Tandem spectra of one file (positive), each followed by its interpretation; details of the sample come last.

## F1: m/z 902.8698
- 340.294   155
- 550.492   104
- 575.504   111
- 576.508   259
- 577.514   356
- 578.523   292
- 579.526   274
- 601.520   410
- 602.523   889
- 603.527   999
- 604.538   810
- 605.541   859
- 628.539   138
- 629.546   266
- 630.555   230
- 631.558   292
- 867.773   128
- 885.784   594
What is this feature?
No confident match or formula. RT 628 s.

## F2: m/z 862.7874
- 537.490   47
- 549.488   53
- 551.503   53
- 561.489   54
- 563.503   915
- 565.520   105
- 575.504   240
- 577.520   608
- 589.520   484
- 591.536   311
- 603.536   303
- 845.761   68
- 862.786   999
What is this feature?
Lipid: TG 51:2 (C54H100O6, [M+NH4]+). Sum composition; the individual chains are not resolved. RT 630 s.
Peaks:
  537.490 C34H65O4+
  549.488 C35H65O4+
  551.503 C35H67O4+
  561.489 C36H65O4+
  563.503 C36H67O4+
  565.520 C36H69O4+
  575.504 C37H67O4+
  577.520 C37H69O4+
  589.520 C38H69O4+
  591.536 C38H71O4+
  603.536 C39H71O4+
  845.761 C54H101O6+ (NH3 lost)
  862.786 C54H104NO6+ (precursor)

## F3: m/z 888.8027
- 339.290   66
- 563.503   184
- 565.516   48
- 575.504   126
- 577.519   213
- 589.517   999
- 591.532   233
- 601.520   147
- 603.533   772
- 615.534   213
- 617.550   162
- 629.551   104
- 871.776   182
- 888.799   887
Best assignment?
[M+NH4]+ of TG 53:3, C56H102O6 (rule-based lipid annotation). RT 631 s.
Peaks:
  339.290 C21H39O3+
  563.503 C36H67O4+
  565.516 C36H69O4+
  575.504 C37H67O4+
  577.519 C37H69O4+
  589.517 C38H69O4+
  591.532 C38H71O4+
  601.520 C39H69O4+
  603.533 C39H71O4+
  615.534 C40H71O4+
  617.550 C40H73O4+
  629.551 C41H73O4+
  871.776 C56H103O6+ (NH3 lost)
  888.799 C56H106NO6+ (precursor)

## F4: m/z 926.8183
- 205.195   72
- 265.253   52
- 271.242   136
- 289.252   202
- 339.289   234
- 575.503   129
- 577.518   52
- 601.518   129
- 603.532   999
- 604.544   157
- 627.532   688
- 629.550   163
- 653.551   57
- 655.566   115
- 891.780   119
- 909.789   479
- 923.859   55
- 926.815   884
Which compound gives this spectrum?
[M+NH4]+ of TG 56:5, C59H104O6 (rule-based lipid annotation). RT 631 s.
Peaks:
  205.195 C15H25+
  265.253 C18H33O+
  271.242 C20H31+
  289.252 C20H33O+
  339.289 C21H39O3+
  575.503 C37H67O4+
  577.518 C37H69O4+
  601.518 C39H69O4+
  603.532 C39H71O4+
  627.532 C41H71O4+
  629.550 C41H73O4+
  653.551 C43H73O4+
  655.566 C43H75O4+
  891.780 C59H103O5+ (H2O + NH3 lost)
  909.789 C59H105O6+ (NH3 lost)
  926.815 C59H108NO6+ (precursor)

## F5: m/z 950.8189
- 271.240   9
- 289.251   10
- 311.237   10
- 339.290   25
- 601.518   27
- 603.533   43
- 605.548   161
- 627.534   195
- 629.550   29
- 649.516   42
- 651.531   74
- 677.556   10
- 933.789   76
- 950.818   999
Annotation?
Level 3: TG 58:7 | C61H104O6 | [M+NH4]+. RT 632 s.
Peaks:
  271.240 C20H31+
  289.251 C20H33O+
  311.237 C22H31O+
  339.290 C21H39O3+
  601.518 C39H69O4+
  603.533 C39H71O4+
  605.548 C39H73O4+
  627.534 C41H71O4+
  629.550 C41H73O4+
  649.516 C43H69O4+
  651.531 C43H71O4+
  933.789 C61H105O6+ (NH3 lost)
  950.818 C61H108NO6+ (precursor)

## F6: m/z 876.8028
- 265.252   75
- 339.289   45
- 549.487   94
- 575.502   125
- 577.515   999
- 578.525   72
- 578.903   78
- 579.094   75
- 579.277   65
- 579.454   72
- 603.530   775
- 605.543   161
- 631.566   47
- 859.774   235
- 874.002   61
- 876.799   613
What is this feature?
[M+NH4]+ of TG 52:2, C55H102O6 (rule-based lipid annotation). RT 633 s.
Peaks:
  265.252 C18H33O+
  339.289 C21H39O3+
  549.487 C35H65O4+
  575.502 C37H67O4+
  577.515 C37H69O4+
  603.530 C39H71O4+
  631.566 C41H75O4+
  859.774 C55H103O6+ (NH3 lost)
  876.799 C55H106NO6+ (precursor)

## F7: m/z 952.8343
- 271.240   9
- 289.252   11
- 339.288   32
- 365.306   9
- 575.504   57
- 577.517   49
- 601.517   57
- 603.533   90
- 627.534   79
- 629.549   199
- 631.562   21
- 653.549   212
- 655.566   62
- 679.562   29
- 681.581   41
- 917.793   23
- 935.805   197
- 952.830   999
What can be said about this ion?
triacylglycerol; TG 58:6; C61H106O6; [M+NH4]+. RT 633 s.
Peaks:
  271.240 C20H31+
  289.252 C20H33O+
  339.288 C21H39O3+
  365.306 C23H41O3+
  575.504 C37H67O4+
  577.517 C37H69O4+
  601.517 C39H69O4+
  603.533 C39H71O4+
  627.534 C41H71O4+
  629.549 C41H73O4+
  631.562 C41H75O4+
  653.549 C43H73O4+
  655.566 C43H75O4+
  679.562 C45H75O4+
  681.581 C45H77O4+
  917.793 C61H105O5+ (H2O + NH3 lost)
  935.805 C61H107O6+ (NH3 lost)
  952.830 C61H110NO6+ (precursor)

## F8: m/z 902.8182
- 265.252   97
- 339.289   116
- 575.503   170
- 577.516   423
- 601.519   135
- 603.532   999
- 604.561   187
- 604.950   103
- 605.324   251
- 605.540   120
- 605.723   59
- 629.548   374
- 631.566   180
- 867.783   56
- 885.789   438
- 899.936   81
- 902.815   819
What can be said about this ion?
triacylglycerol; TG 54:3; C57H104O6; [M+NH4]+. RT 638 s.
Peaks:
  265.252 C18H33O+
  339.289 C21H39O3+
  575.503 C37H67O4+
  577.516 C37H69O4+
  601.519 C39H69O4+
  603.532 C39H71O4+
  604.561 C39H74NO3+
  629.548 C41H73O4+
  631.566 C41H75O4+
  867.783 C57H103O5+ (H2O + NH3 lost)
  885.789 C57H105O6+ (NH3 lost)
  902.815 C57H108NO6+ (precursor)

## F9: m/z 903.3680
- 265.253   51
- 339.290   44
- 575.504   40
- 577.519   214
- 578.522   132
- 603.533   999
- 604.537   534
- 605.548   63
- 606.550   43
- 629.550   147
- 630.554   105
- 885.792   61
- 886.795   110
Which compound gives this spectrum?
No annotation. RT 638 s.

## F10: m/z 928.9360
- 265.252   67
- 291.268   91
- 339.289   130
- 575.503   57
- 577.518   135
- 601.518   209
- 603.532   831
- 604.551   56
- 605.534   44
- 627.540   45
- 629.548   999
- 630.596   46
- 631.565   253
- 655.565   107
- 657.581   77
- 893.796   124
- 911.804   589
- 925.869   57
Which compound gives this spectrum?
Unknown. RT 639 s.

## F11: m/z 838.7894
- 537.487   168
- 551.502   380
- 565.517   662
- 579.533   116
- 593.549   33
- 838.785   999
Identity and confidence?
Level 3: TG 49:0 | C52H100O6 | [M+NH4]+. RT 641 s.
Peaks:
  537.487 C34H65O4+
  551.502 C35H67O4+
  565.517 C36H69O4+
  579.533 C37H71O4+
  593.549 C38H73O4+
  838.785 C52H104NO6+ (precursor)

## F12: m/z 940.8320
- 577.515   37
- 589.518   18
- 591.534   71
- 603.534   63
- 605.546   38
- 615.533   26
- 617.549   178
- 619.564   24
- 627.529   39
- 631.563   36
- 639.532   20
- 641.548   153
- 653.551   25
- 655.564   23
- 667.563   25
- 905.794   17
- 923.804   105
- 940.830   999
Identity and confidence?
triacylglycerol; TG 57:5; C60H106O6; [M+NH4]+. RT 641 s.
Peaks:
  577.515 C37H69O4+
  589.518 C38H69O4+
  591.534 C38H71O4+
  603.534 C39H71O4+
  605.546 C39H73O4+
  615.533 C40H71O4+
  617.549 C40H73O4+
  619.564 C40H75O4+
  627.529 C41H71O4+
  631.563 C41H75O4+
  639.532 C42H71O4+
  641.548 C42H73O4+
  653.551 C43H73O4+
  655.564 C43H75O4+
  667.563 C44H75O4+
  905.794 C60H105O5+ (H2O + NH3 lost)
  923.804 C60H107O6+ (NH3 lost)
  940.830 C60H110NO6+ (precursor)

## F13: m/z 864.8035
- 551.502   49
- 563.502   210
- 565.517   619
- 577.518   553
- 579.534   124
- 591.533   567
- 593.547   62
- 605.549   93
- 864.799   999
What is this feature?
Level 3: TG 51:1 | C54H102O6 | [M+NH4]+. Sum composition; the individual chains are not resolved. RT 643 s.
Peaks:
  551.502 C35H67O4+
  563.502 C36H67O4+
  565.517 C36H69O4+
  577.518 C37H69O4+
  579.534 C37H71O4+
  591.533 C38H71O4+
  593.547 C38H73O4+
  605.549 C39H73O4+
  864.799 C54H106NO6+ (precursor)

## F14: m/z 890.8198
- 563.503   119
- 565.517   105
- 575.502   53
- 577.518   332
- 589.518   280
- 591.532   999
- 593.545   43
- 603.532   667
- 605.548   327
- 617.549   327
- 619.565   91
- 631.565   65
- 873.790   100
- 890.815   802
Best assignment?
Lipid: TG 53:2 (C56H104O6, [M+NH4]+). RT 643 s.
Peaks:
  563.503 C36H67O4+
  565.517 C36H69O4+
  575.502 C37H67O4+
  577.518 C37H69O4+
  589.518 C38H69O4+
  591.532 C38H71O4+
  603.532 C39H71O4+
  605.548 C39H73O4+
  617.549 C40H73O4+
  619.565 C40H75O4+
  631.565 C41H75O4+
  873.790 C56H105O6+ (NH3 lost)
  890.815 C56H108NO6+ (precursor)

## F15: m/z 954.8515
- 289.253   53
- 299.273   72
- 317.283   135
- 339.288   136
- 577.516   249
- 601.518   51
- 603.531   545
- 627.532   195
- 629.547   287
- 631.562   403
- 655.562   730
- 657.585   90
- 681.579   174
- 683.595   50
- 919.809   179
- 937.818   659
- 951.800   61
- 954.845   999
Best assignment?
Lipid: TG 58:5 (C61H108O6, [M+NH4]+). RT 644 s.
Peaks:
  289.253 C20H33O+
  299.273 C22H35+
  317.283 C22H37O+
  339.288 C21H39O3+
  577.516 C37H69O4+
  601.518 C39H69O4+
  603.531 C39H71O4+
  627.532 C41H71O4+
  629.547 C41H73O4+
  631.562 C41H75O4+
  655.562 C43H75O4+
  657.585 C43H77O4+
  681.579 C45H77O4+
  683.595 C45H79O4+
  919.809 C61H107O5+ (H2O + NH3 lost)
  937.818 C61H109O6+ (NH3 lost)
  954.845 C61H112NO6+ (precursor)

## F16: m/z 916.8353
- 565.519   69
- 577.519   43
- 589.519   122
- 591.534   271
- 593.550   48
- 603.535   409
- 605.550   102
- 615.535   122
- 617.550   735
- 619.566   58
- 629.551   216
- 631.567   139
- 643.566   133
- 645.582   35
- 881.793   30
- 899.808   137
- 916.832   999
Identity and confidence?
[M+NH4]+ of TG 55:3, C58H106O6 (rule-based lipid annotation). RT 645 s.
Peaks:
  565.519 C36H69O4+
  577.519 C37H69O4+
  589.519 C38H69O4+
  591.534 C38H71O4+
  593.550 C38H73O4+
  603.535 C39H71O4+
  605.550 C39H73O4+
  615.535 C40H71O4+
  617.550 C40H73O4+
  619.566 C40H75O4+
  629.551 C41H73O4+
  631.567 C41H75O4+
  643.566 C42H75O4+
  645.582 C42H77O4+
  881.793 C58H105O5+ (H2O + NH3 lost)
  899.808 C58H107O6+ (NH3 lost)
  916.832 C58H110NO6+ (precursor)

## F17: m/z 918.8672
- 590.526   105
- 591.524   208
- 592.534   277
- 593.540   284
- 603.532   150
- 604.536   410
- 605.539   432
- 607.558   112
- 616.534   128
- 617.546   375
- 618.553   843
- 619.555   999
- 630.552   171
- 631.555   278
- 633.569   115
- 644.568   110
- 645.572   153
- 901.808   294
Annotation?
Not annotated. RT 646 s.

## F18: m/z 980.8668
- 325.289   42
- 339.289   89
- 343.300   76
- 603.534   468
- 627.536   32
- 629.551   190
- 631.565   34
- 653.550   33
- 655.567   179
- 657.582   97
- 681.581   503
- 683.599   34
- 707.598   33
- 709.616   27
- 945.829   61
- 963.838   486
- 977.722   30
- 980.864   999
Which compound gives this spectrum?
triacylglycerol; TG 60:6; C63H110O6; [M+NH4]+. RT 646 s.
Peaks:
  325.289 C24H37+
  339.289 C21H39O3+
  343.300 C24H39O+
  603.534 C39H71O4+
  627.536 C41H71O4+
  629.551 C41H73O4+
  631.565 C41H75O4+
  653.550 C43H73O4+
  655.567 C43H75O4+
  657.582 C43H77O4+
  681.581 C45H77O4+
  683.599 C45H79O4+
  707.598 C47H79O4+
  709.616 C47H81O4+
  945.829 C63H109O5+ (H2O + NH3 lost)
  963.838 C63H111O6+ (NH3 lost)
  980.864 C63H114NO6+ (precursor)

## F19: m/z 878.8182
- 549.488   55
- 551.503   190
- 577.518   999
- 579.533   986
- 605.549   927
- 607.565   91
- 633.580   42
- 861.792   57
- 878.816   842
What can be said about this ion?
Level 3: TG 52:1 | C55H104O6 | [M+NH4]+. RT 648 s.
Peaks:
  549.488 C35H65O4+
  551.503 C35H67O4+
  577.518 C37H69O4+
  579.533 C37H71O4+
  605.549 C39H73O4+
  607.565 C39H75O4+
  633.580 C41H77O4+
  861.792 C55H105O6+ (NH3 lost)
  878.816 C55H108NO6+ (precursor)

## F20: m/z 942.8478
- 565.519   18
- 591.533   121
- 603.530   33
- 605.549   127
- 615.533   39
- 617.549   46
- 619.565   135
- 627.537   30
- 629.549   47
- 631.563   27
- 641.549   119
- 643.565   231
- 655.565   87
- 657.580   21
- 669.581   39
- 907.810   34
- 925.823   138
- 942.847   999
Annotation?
[M+NH4]+ of TG 57:4, C60H108O6 (rule-based lipid annotation). RT 649 s.
Peaks:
  565.519 C36H69O4+
  591.533 C38H71O4+
  603.530 C39H71O4+
  605.549 C39H73O4+
  615.533 C40H71O4+
  617.549 C40H73O4+
  619.565 C40H75O4+
  627.537 C41H71O4+
  629.549 C41H73O4+
  631.563 C41H75O4+
  641.549 C42H73O4+
  643.565 C42H75O4+
  655.565 C43H75O4+
  657.580 C43H77O4+
  669.581 C44H77O4+
  907.810 C60H107O5+ (H2O + NH3 lost)
  925.823 C60H109O6+ (NH3 lost)
  942.847 C60H112NO6+ (precursor)

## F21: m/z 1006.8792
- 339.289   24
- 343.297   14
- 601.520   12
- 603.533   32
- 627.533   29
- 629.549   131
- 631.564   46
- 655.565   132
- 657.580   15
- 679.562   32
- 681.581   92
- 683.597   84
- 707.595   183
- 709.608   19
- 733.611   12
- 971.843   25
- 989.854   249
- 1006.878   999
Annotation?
[M+NH4]+ of TG 62:7, C65H112O6 (rule-based lipid annotation). RT 650 s.
Peaks:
  339.289 C21H39O3+
  343.297 C24H39O+
  601.520 C39H69O4+
  603.533 C39H71O4+
  627.533 C41H71O4+
  629.549 C41H73O4+
  631.564 C41H75O4+
  655.565 C43H75O4+
  657.580 C43H77O4+
  679.562 C45H75O4+
  681.581 C45H77O4+
  683.597 C45H79O4+
  707.595 C47H79O4+
  709.608 C47H81O4+
  733.611 C49H81O4+
  971.843 C65H111O5+ (H2O + NH3 lost)
  989.854 C65H113O6+ (NH3 lost)
  1006.878 C65H116NO6+ (precursor)

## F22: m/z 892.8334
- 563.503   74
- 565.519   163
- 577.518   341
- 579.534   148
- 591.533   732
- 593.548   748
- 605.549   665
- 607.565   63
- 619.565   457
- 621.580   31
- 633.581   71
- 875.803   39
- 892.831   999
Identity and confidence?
Level 3: TG 53:1 | C56H106O6 | [M+NH4]+. RT 654 s.
Peaks:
  563.503 C36H67O4+
  565.519 C36H69O4+
  577.518 C37H69O4+
  579.534 C37H71O4+
  591.533 C38H71O4+
  593.548 C38H73O4+
  605.549 C39H73O4+
  607.565 C39H75O4+
  619.565 C40H75O4+
  621.580 C40H77O4+
  633.581 C41H77O4+
  875.803 C56H107O6+ (NH3 lost)
  892.831 C56H110NO6+ (precursor)

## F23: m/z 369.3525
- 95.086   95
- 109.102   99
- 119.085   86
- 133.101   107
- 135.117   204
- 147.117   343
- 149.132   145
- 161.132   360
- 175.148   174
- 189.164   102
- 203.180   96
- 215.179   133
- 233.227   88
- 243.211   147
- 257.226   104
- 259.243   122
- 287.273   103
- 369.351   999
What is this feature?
The ion is C27H45+. Confidence 1.00. RT 656 s.
Peaks:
  95.086 C7H11+
  109.102 C8H13+
  119.085 C9H11+
  133.101 C10H13+
  135.117 C10H15+
  147.117 C11H15+
  149.132 C11H17+
  161.132 C12H17+
  175.148 C13H19+
  189.164 C14H21+
  203.180 C15H23+
  215.179 C16H23+
  233.227 C17H29+
  243.211 C18H27+
  257.226 C19H29+
  259.243 C19H31+
  287.273 C21H35+ (C6H10 lost)
  369.351 C27H45+ (precursor)

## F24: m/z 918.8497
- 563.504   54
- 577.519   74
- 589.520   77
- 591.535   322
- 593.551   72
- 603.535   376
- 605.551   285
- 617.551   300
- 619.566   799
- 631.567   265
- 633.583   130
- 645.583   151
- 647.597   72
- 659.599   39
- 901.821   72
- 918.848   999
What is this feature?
Level 3: TG 55:2 | C58H108O6 | [M+NH4]+. RT 657 s.
Peaks:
  563.504 C36H67O4+
  577.519 C37H69O4+
  589.520 C38H69O4+
  591.535 C38H71O4+
  593.551 C38H73O4+
  603.535 C39H71O4+
  605.551 C39H73O4+
  617.551 C40H73O4+
  619.566 C40H75O4+
  631.567 C41H75O4+
  633.583 C41H77O4+
  645.583 C42H77O4+
  647.597 C42H79O4+
  659.599 C43H79O4+
  901.821 C58H109O6+ (NH3 lost)
  918.848 C58H112NO6+ (precursor)

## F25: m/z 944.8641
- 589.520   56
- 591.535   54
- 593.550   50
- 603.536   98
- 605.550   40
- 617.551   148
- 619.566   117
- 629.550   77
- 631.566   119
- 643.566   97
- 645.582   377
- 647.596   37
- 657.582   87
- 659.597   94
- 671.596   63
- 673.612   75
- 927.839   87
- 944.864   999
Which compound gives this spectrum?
triacylglycerol; TG 57:3; C60H110O6; [M+NH4]+. RT 659 s.
Peaks:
  589.520 C38H69O4+
  591.535 C38H71O4+
  593.550 C38H73O4+
  603.536 C39H71O4+
  605.550 C39H73O4+
  617.551 C40H73O4+
  619.566 C40H75O4+
  629.550 C41H73O4+
  631.566 C41H75O4+
  643.566 C42H75O4+
  645.582 C42H77O4+
  647.596 C42H79O4+
  657.582 C43H77O4+
  659.597 C43H79O4+
  671.596 C44H79O4+
  673.612 C44H81O4+
  927.839 C60H111O6+ (NH3 lost)
  944.864 C60H114NO6+ (precursor)

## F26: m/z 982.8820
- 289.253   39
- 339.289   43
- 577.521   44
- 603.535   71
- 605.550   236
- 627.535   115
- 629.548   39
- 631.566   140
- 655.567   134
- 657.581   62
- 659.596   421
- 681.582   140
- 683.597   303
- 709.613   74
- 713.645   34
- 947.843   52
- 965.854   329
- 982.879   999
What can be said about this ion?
Level 3: TG 60:5 | C63H112O6 | [M+NH4]+. RT 659 s.
Peaks:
  289.253 C20H33O+
  339.289 C21H39O3+
  577.521 C37H69O4+
  603.535 C39H71O4+
  605.550 C39H73O4+
  627.535 C41H71O4+
  629.548 C41H73O4+
  631.566 C41H75O4+
  655.567 C43H75O4+
  657.581 C43H77O4+
  659.596 C43H79O4+
  681.582 C45H77O4+
  683.597 C45H79O4+
  709.613 C47H81O4+
  713.645 C47H85O4+
  947.843 C63H111O5+ (H2O + NH3 lost)
  965.854 C63H113O6+ (NH3 lost)
  982.879 C63H116NO6+ (precursor)

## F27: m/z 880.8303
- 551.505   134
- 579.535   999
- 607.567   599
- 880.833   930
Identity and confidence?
[M+NH4]+ of TG 52:0, C55H106O6 (rule-based lipid annotation). RT 661 s.
Peaks:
  551.505 C35H67O4+
  579.535 C37H71O4+
  607.567 C39H75O4+
  880.833 C55H110NO6+ (precursor)

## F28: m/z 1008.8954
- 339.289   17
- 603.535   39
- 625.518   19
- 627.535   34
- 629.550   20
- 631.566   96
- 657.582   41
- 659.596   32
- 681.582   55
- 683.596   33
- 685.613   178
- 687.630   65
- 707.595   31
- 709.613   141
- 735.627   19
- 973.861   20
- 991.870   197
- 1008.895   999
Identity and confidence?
[M+NH4]+ of TG 62:6, C65H114O6 (rule-based lipid annotation). RT 662 s.
Peaks:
  339.289 C21H39O3+
  603.535 C39H71O4+
  625.518 C41H69O4+
  627.535 C41H71O4+
  629.550 C41H73O4+
  631.566 C41H75O4+
  657.582 C43H77O4+
  659.596 C43H79O4+
  681.582 C45H77O4+
  683.596 C45H79O4+
  685.613 C45H81O4+
  687.630 C45H83O4+
  707.595 C47H79O4+
  709.613 C47H81O4+
  735.627 C49H83O4+
  973.861 C65H113O5+ (H2O + NH3 lost)
  991.870 C65H115O6+ (NH3 lost)
  1008.895 C65H118NO6+ (precursor)

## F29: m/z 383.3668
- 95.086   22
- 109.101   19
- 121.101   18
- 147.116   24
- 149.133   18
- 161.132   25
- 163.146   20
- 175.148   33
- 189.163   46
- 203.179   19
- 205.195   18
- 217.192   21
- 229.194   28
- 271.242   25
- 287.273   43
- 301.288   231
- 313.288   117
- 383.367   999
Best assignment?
The ion is C28H47+. Likely class: Steroids and steroid derivatives. Confidence 0.95. RT 663 s.
Peaks:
  95.086 C7H11+
  109.101 C8H13+
  121.101 C9H13+
  147.116 C11H15+
  149.133 C11H17+
  161.132 C12H17+
  175.148 C13H19+
  189.163 C14H21+
  203.179 C15H23+
  205.195 C15H25+
  229.194 C17H25+
  271.242 C20H31+
  287.273 C21H35+ (C7H12 lost)
  301.288 C22H37+ (C6H10 lost)
  313.288 C23H37+ (C5H10 lost)
  383.367 C28H47+ (precursor)

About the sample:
Run details: method: positive mode QTOF lipidomics; run type: pooled QC
Study: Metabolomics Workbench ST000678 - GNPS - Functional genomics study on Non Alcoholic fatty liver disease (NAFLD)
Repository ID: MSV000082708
